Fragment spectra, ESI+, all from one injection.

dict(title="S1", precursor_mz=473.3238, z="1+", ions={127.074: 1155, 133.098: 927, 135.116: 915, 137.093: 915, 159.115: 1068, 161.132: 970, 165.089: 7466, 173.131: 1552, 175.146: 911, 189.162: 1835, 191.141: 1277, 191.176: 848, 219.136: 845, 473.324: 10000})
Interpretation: Ion formula C29H45O5+; adduct and structure open. Retention 5.7 min.
Candidates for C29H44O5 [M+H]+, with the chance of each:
COc1cc(C)c(OC)c(CC=C(C)CC(=O)CC2(C)CCCC2(C)C(=O)CCC(C)(C)O)c1 0.16
other 0.84
Peaks:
127.074: C7H11O2+
135.116: C10H15+
159.115: C12H15+
165.089: C10H13O2+
173.131: C13H17+
175.146: C13H19+
189.162: C14H21+
191.141: C13H19O+
219.136: C14H19O2+
473.324: precursor

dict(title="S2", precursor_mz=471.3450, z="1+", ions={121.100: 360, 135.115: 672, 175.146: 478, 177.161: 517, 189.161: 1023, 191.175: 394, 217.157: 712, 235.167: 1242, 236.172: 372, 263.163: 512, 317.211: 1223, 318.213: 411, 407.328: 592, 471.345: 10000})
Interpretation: Putatively Enoxolone (C30H46O4, [M+H]+): OC1CCC2(C)C(CCC3(C)C2C(=O)CC2=C4CC(C)(C(=O)O)CCC4(C)CCC23C)C1(C)C Alternative with the same formula: CC1(C(=O)O)CCC2(C)CCC3(C)C(=CC(=O)C4C5(C)CCC(O)C(C)(C)C5CCC43C)C2C1. Retention 6.7 min.
Peaks:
121.100: C9H13+
135.115: C10H15+
175.146: C13H19+
177.161: C13H21+
189.161: C14H21+
217.157: C15H21O+
235.167: C15H23O2+
263.163: C16H23O3+
407.328: C29H43O+
471.345: precursor

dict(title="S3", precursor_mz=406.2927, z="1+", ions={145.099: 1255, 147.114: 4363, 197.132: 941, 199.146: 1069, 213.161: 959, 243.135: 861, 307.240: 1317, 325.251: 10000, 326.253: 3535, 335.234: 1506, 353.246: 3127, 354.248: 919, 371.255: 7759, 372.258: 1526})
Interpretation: Likely formula C24H36O4 ([M+NH4]+, ion C24H40NO4+). Likely class: Steroids and steroid derivatives. Retention 5.7 min.
Candidates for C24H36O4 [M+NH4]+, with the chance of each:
3,12-Diketocholanic acid, CC(CCC(=O)O)C1CCC2C3CCC4CC(=O)CCC4(C)C3CC(=O)C12C 0.45
3,7-Diketocholanic acid, CC(CCC(=O)O)C1CCC2C3C(=O)CC4CC(=O)CCC4(C)C3CCC12C 0.07
other 0.48
Peaks:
145.099: C11H13+
147.114: C11H15+
199.146: C15H19+
213.161: C16H21+
307.240: C23H31+
325.251: C23H33O+
335.234: C24H31O+
371.255: C24H35O3+

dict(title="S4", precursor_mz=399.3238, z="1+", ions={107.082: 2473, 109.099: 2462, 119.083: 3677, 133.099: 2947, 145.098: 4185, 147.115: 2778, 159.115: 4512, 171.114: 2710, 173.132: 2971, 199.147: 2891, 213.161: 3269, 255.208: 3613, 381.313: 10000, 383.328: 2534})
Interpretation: Ion formula C27H43O2+; adduct and structure open. Likely class: Steroids and steroid derivatives. Retention 5.3 min.
Peaks:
119.083: C9H11+
133.099: C10H13+
147.115: C11H15+
159.115: C12H15+
171.114: C13H15+
199.147: C15H19+
213.161: C16H21+
255.208: C19H27+
381.313: C27H41O+

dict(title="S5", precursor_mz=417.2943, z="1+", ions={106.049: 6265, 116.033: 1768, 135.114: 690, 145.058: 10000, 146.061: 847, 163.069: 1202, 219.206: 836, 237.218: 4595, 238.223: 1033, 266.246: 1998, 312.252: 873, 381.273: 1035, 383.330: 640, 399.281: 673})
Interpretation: Likely formula C21H40N2O6 ([M+H]+, ion C21H41N2O6+). Likely class: Carboxylic acids and derivatives. Retention 6.2 min.
Candidates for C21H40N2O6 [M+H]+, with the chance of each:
CCCCCCCCCCCCCC(O)CC(=O)NCC(=O)NC(CO)C(=O)O (in silico) 0.15
CC(C)CCCCCCCCCCC(O)CC(=O)NCC(=O)NC(CO)C(=O)O (in silico) 0.06
other 0.79
Peaks:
106.049: C3H8NO3+
116.033: C4H6NO3+
145.058: C5H9N2O3+
163.069: C5H11N2O4+
237.218: C16H29O+
266.246: C17H32NO+
399.281: C21H39N2O5+

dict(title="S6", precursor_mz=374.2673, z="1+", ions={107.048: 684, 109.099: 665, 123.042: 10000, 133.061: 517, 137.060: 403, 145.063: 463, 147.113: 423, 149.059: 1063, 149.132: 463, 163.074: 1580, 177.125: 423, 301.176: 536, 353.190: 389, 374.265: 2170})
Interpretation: Ion formula C23H36NO3+; adduct and structure open. Likely class: Phenols. Retention 6.4 min.
Peaks:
107.048: C7H7O+
109.099: C8H13+
123.042: C7H7O2+
145.063: C10H9O+
149.059: C9H9O2+
163.074: C10H11O2+
177.125: C12H17O+
301.176: C19H25O3+
374.265: precursor

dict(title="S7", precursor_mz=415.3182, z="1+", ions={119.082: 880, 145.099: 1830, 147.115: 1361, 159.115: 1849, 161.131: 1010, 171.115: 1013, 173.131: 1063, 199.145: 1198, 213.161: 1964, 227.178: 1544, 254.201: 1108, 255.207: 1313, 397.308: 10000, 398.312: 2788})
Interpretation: Ion formula C27H43O3+; adduct and structure open. Likely class: Steroids and steroid derivatives. Retention 6.0 min.
Peaks:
145.099: C11H13+
147.115: C11H15+
159.115: C12H15+
161.131: C12H17+
171.115: C13H15+
173.131: C13H17+
199.145: C15H19+
213.161: C16H21+
254.201: C19H26+•
255.207: C19H27+
397.308: C27H41O2+

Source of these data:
Organism: Homo sapiens
Instrument: maXis
Study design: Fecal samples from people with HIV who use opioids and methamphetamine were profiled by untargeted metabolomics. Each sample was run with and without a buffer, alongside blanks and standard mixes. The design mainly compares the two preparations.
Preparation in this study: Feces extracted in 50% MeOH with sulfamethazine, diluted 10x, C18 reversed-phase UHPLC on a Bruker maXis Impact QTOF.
This injection: clinical group: HIV infection with opioid and methamphetamine addiction; treatment: no buffer; method: C18 RP-UHPLC, Bruker maXis Impact; extract: 50% methanol; material: feces
Study: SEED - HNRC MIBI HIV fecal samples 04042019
